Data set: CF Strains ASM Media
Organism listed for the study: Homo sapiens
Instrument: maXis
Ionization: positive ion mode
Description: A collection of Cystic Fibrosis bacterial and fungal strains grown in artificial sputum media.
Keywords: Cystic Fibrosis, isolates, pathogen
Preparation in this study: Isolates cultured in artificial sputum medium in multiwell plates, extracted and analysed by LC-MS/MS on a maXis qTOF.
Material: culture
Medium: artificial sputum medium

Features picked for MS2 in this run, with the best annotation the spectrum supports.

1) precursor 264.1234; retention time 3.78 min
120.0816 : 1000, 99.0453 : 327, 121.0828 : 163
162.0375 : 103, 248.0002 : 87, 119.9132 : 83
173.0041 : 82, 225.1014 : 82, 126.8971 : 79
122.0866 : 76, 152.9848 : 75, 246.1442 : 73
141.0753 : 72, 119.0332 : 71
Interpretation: Ion C14H18NO4+, likely [M+H]+ of C14H17NO4; structure open.
Peaks:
99.0453: C5H7O2+
119.0332: C4H7O4+
120.0816: C8H10N+

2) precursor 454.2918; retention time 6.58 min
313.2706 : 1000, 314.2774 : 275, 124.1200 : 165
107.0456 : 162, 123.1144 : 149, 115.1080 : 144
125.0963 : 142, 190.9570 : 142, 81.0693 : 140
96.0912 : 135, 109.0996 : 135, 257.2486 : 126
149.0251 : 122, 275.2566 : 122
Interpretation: [M+H]+ of LPE 16:0, C21H44NO7P (rule-based lipid annotation).
Peaks:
81.0693: C6H9+
125.0963: C8H13O+
257.2486: C16H33O2+
275.2566: C16H35O3+

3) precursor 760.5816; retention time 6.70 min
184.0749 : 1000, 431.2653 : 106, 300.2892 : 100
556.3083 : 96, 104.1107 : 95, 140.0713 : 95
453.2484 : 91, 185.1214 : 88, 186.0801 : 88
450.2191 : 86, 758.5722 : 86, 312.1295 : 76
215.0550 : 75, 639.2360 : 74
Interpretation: Fragments are those of a phosphatidylcholine. Mass fits PC 34:1, C42H82NO8P, as [M+H]+.
Peaks:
140.0713: C7H10NO2+
300.2892: C18H38NO2+

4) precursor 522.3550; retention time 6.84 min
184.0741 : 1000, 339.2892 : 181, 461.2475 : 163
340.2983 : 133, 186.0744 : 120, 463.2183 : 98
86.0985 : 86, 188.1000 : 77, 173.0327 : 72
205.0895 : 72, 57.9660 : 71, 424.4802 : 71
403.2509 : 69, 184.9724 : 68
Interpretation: Ion formula C26H53NO7P+; adduct and structure open. Likely class: Glycerophospholipids.
Peaks:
184.0741: C5H15NO4P+
339.2892: C21H39O3+
340.2983: C24H38N+

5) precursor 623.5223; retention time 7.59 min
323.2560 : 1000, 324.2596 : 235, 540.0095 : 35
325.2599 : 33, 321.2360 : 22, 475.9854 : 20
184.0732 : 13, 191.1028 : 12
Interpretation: Ion formula C36H72NaO6+; adduct and structure open. Likely class: Fatty Acyls.
